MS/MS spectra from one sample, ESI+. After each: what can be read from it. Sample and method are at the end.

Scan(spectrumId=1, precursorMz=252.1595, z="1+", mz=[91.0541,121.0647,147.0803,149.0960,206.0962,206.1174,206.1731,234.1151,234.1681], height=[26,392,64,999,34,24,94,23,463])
The ion is C14H22NO3+. Retention 4.2 min.
Fragment ions: 121.0647: C8H9O+; 147.0803: C10H11O+; 149.0960: C10H13O+

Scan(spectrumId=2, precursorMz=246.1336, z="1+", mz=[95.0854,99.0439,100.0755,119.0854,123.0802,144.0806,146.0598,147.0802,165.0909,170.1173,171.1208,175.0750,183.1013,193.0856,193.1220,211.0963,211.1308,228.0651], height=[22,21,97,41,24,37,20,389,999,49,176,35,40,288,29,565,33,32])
C11H20NO5+; most likely C11H16O5 as [M+NH4]+. No structure assigned. Retention 4.2 min.
Fragment ions: 119.0854: C9H11+; 147.0802: C10H11O+; 165.0909: C10H13O2+; 170.1173: C9H16NO2+; 193.0856: C11H13O3+; 211.0963: C11H15O4+

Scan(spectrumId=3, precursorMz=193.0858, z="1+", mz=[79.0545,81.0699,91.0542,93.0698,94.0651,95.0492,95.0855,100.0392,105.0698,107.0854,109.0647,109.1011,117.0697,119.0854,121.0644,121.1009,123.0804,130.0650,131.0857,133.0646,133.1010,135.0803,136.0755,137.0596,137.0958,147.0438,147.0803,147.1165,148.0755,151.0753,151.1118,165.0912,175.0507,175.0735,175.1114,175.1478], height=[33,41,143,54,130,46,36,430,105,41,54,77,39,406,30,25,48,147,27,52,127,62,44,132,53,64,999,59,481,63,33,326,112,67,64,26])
The ion is C11H13O3+. Retention 4.2 min.
Fragment ions: 81.0699: C6H9+; 91.0542: C7H7+; 93.0698: C7H9+; 95.0492: C6H7O+; 105.0698: C8H9+; 107.0854: C8H11+; 109.0647: C7H9O+; 109.1011: C8H13+; 119.0854: C9H11+; 133.0646: C9H9O+; 137.0596: C8H9O2+; 137.0958: C9H13O+; 147.0438: C9H7O2+; 147.0803: C10H11O+; 151.0753: C9H11O2+; 165.0912: C10H13O2+

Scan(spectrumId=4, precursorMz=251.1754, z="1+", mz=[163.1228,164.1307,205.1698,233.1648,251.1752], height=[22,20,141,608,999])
C14H23N2O2+; most likely C14H22N2O2 as [M+H]+. No structure assigned. Retention 4.2 min.
Fragment ions: 205.1698: C13H21N2+; 233.1648: C14H21N2O+; 251.1752: C14H23N2O2+ precursor

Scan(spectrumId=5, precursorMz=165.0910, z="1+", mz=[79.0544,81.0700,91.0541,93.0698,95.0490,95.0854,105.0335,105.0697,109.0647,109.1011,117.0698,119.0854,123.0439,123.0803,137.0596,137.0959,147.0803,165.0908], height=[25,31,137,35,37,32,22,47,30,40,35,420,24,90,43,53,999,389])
The ion is C10H13O2+. Retention 4.2 min.
Fragment ions: 91.0541: C7H7+; 105.0697: C8H9+; 109.1011: C8H13+; 119.0854: C9H11+; 137.0596: C8H9O2+; 137.0959: C9H13O+; 147.0803: C10H11O+; 165.0908: C10H13O2+ precursor

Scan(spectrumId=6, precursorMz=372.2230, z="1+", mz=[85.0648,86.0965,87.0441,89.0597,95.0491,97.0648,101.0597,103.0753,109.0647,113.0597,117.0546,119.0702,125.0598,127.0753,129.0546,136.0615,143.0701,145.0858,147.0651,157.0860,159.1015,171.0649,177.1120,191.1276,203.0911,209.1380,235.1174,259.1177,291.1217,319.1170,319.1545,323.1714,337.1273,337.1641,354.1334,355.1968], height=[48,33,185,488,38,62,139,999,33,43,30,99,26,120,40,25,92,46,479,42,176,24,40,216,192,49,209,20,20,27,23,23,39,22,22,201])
C15H34NO9+; most likely C15H30O9 as [M+NH4]+. No structure assigned. Retention 4.4 min.
Fragment ions: 85.0648: C5H9O+; 87.0441: C4H7O2+; 89.0597: C4H9O2+; 97.0648: C6H9O+; 101.0597: C5H9O2+; 103.0753: C5H11O2+; 113.0597: C6H9O2+; 119.0702: C5H11O3+; 127.0753: C7H11O2+; 129.0546: C6H9O3+; 143.0701: C7H11O3+; 147.0651: C6H11O4+; 157.0860: C8H13O3+; 159.1015: C8H15O3+; 191.1276: C9H19O4+; 203.0911: C9H15O5+; 209.1380: C9H21O5+; 355.1968: C15H31O9+

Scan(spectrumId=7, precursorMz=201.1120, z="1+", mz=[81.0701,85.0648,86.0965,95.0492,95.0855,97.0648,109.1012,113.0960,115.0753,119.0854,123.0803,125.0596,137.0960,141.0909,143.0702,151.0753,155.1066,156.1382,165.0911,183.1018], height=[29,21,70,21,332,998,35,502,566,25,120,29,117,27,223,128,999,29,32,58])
The ion is C10H17O4+. May be an in-source fragment. Retention 4.4 min.
Fragment ions: 95.0855: C7H11+; 97.0648: C6H9O+; 113.0960: C7H13O+; 115.0753: C6H11O2+; 137.0960: C9H13O+; 143.0702: C7H11O3+; 151.0753: C9H11O2+; 155.1066: C9H15O2+; 183.1018: C10H15O3+

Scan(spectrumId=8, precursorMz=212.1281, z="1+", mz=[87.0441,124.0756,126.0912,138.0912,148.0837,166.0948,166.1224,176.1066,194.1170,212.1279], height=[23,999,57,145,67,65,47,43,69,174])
The ion is C11H18NO3+. Retention 4.2 min.
Fragment ions: 124.0756: C7H10NO+; 126.0912: C7H12NO+; 138.0912: C8H12NO+; 166.1224: C10H16NO+; 176.1066: C11H14NO+; 194.1170: C11H16NO2+; 212.1279: C11H18NO3+ precursor

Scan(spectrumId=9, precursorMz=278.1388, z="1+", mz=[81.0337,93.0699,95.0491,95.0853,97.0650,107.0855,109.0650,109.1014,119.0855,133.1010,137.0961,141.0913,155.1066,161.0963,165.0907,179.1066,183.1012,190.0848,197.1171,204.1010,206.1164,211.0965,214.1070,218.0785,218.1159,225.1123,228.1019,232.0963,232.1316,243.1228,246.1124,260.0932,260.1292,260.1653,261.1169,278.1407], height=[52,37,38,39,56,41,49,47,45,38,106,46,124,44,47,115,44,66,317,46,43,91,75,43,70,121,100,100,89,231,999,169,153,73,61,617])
The ion is C15H20NO4+. Retention 4.3 min.
Fragment ions: 81.0337: C5H5O+; 97.0650: C6H9O+; 107.0855: C8H11+; 109.0650: C7H9O+; 109.1014: C8H13+; 119.0855: C9H11+; 137.0961: C9H13O+; 141.0913: C8H13O2+; 155.1066: C9H15O2+; 161.0963: C11H13O+; 165.0907: C10H13O2+; 179.1066: C11H15O2+; 183.1012: C10H15O3+; 197.1171: C11H17O3+; 204.1010: C12H14NO2+; 211.0965: C11H15O4+; 214.1070: C10H16NO4+; 225.1123: C12H17O4+; 228.1019: C14H14NO2+; 232.0963: C13H14NO3+; 246.1124: C14H16NO3+; 278.1407: C15H20NO4+ precursor

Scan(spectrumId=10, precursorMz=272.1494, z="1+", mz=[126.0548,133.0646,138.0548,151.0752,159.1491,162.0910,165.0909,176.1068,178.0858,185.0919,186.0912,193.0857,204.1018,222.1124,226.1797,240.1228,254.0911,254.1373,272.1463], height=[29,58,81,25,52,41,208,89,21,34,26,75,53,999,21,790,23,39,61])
C13H22NO5+; most likely C13H21NO5 as [M+H]+. No structure assigned. Retention 4.2 min.
Fragment ions: 133.0646: C9H9O+; 138.0548: C7H8NO2+; 162.0910: C10H12NO+; 165.0909: C10H13O2+; 176.1068: C11H14NO+; 193.0857: C11H13O3+; 204.1018: C12H14NO2+; 222.1124: C12H16NO3+; 240.1228: C12H18NO4+; 272.1463: C13H22NO5+ precursor

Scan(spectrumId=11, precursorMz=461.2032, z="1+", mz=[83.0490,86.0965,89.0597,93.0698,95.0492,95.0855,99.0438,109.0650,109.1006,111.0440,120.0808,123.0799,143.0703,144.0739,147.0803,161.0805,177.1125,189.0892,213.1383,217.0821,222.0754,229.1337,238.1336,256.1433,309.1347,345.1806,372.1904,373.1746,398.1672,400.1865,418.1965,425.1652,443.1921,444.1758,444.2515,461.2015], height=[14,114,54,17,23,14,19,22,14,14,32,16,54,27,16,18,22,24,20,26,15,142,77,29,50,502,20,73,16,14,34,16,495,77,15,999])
C22H29N4O7+; most likely C22H28N4O7 as [M+H]+. No structure assigned. Class: Pteridines and derivatives. Retention 4.4 min.
Fragment ions: 86.0965: C5H12N+; 89.0597: C4H9O2+; 95.0492: C6H7O+; 109.0650: C7H9O+; 120.0808: C8H10N+; 143.0703: C7H11O3+; 213.1383: C14H17N2+; 217.0821: C8H13N2O5+; 229.1337: C14H17N2O+; 238.1336: C15H16N3+; 309.1347: C17H17N4O2+; 345.1806: C19H25N2O4+; 373.1746: C20H25N2O5+; 418.1965: C21H28N3O6+; 443.1921: C22H27N4O6+; 444.1758: C22H26N3O7+; 461.2015: C22H29N4O7+ precursor

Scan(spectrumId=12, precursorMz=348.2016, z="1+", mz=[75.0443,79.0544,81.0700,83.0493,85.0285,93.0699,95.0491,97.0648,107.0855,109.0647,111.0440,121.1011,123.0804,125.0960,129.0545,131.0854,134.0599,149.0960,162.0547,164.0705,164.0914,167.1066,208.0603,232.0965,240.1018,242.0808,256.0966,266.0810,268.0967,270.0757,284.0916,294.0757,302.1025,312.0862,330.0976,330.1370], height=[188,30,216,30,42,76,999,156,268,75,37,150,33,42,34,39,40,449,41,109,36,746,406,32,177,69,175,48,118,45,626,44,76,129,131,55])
C16H30NO7+; most likely C16H26O7 as [M+NH4]+. No structure assigned. Retention 4.2 min.
Fragment ions: 75.0443: C3H7O2+; 81.0700: C6H9+; 85.0285: C4H5O2+; 93.0699: C7H9+; 95.0491: C6H7O+; 97.0648: C6H9O+; 107.0855: C8H11+; 109.0647: C7H9O+; 125.0960: C8H13O+; 149.0960: C10H13O+; 162.0547: C9H8NO2+; 164.0705: C9H10NO2+; 167.1066: C10H15O2+

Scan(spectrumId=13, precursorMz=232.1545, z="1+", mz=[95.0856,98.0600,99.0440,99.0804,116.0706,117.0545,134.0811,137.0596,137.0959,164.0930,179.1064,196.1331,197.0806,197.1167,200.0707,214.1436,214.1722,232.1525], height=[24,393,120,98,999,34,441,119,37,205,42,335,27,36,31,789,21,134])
The ion is C11H22NO4+. Retention 4.3 min.
Fragment ions: 98.0600: C5H8NO+; 99.0440: C5H7O2+; 99.0804: C6H11O+; 116.0706: C5H10NO2+; 134.0811: C5H12NO3+; 137.0596: C8H9O2+; 179.1064: C11H15O2+; 196.1331: C11H18NO2+; 214.1436: C11H20NO3+; 232.1525: C11H22NO4+ precursor

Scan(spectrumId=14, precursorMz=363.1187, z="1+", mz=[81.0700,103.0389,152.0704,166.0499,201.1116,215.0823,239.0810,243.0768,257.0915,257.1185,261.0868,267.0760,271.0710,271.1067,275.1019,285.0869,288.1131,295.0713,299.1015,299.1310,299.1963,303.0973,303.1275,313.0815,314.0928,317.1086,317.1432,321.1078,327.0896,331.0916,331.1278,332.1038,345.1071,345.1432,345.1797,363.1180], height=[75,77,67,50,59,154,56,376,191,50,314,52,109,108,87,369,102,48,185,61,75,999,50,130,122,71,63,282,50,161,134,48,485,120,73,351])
Tentative composition C17H19N2O7+. Retention 4.3 min.
Fragment ions: 81.0700: C6H9+; 103.0389: C4H7O3+; 152.0704: C8H10NO2+; 166.0499: C8H8NO3+; 215.0823: C12H11N2O2+; 239.0810: C14H11N2O2+; 243.0768: C13H11N2O3+; 257.0915: C14H13N2O3+; 261.0868: C13H13N2O4+; 267.0760: C15H11N2O3+; 271.0710: C14H11N2O4+; 271.1067: C15H15N2O3+; 275.1019: C14H15N2O4+; 285.0869: C15H13N2O4+; 295.0713: C16H11N2O4+; 299.1015: C16H15N2O4+; 303.0973: C15H15N2O5+; 313.0815: C16H13N2O5+; 321.1078: C15H17N2O6+; 331.0916: C16H15N2O6+; 345.1071: C17H17N2O6+; 363.1180: C17H19N2O7+ precursor

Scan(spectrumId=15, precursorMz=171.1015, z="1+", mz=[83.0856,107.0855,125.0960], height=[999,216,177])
The ion is C9H15O3+. Retention 4.3 min.
Fragment ions: 83.0856: C6H11+; 107.0855: C8H11+; 125.0960: C8H13O+
Chance of each structure: Azelaic acid, O=C(O)CCCCCCCC(=O)O as [M+H-H2O]+ 26%; Diffusible extracellular factor, CC(=O)C(C)CC1CCOC1=O as [M+H]+ 5%; 3-Hexenyl pyruvate, CCC=CCCOC(=O)C(C)=O as [M+H]+ 3%; other 66%

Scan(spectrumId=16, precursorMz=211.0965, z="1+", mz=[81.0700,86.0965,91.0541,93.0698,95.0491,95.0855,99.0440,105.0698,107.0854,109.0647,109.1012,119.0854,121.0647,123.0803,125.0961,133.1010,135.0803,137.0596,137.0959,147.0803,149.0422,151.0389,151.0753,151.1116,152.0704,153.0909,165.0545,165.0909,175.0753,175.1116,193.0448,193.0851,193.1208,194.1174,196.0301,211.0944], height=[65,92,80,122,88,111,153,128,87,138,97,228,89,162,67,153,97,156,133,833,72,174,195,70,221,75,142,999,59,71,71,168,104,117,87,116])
The ion is C11H15O4+. Retention 4.2 min.
Fragment ions: 81.0700: C6H9+; 91.0541: C7H7+; 93.0698: C7H9+; 95.0491: C6H7O+; 95.0855: C7H11+; 99.0440: C5H7O2+; 105.0698: C8H9+; 107.0854: C8H11+; 109.0647: C7H9O+; 109.1012: C8H13+; 119.0854: C9H11+; 121.0647: C8H9O+; 125.0961: C8H13O+; 137.0596: C8H9O2+; 137.0959: C9H13O+; 147.0803: C10H11O+; 151.0389: C8H7O3+; 151.0753: C9H11O2+; 153.0909: C9H13O2+; 165.0545: C9H9O3+; 165.0909: C10H13O2+; 175.0753: C11H11O2+; 193.0851: C11H13O3+; 211.0944: C11H15O4+ precursor

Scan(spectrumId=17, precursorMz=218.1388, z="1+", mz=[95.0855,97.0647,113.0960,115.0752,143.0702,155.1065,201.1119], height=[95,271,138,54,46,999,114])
The ion is C10H20NO4+. Retention 4.4 min.
Fragment ions: 95.0855: C7H11+; 97.0647: C6H9O+; 113.0960: C7H13O+; 115.0752: C6H11O2+; 143.0702: C7H11O3+; 155.1065: C9H15O2+; 201.1119: C10H17O4+

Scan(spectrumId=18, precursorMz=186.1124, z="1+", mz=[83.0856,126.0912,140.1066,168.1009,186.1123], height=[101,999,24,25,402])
The ion is C9H16NO3+. Retention 4.3 min.
Fragment ions: 83.0856: C6H11+; 126.0912: C7H12NO+; 186.1123: C9H16NO3+ precursor

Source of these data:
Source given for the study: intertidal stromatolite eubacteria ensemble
Acquired on: Q Exactive
Run details: setting: stromatolite barrage pool; material: pool water (dissolved organic matter); method: C18 reverse phase, positive ESI, Q Exactive; extract: methanol (100%); site: S7
Study: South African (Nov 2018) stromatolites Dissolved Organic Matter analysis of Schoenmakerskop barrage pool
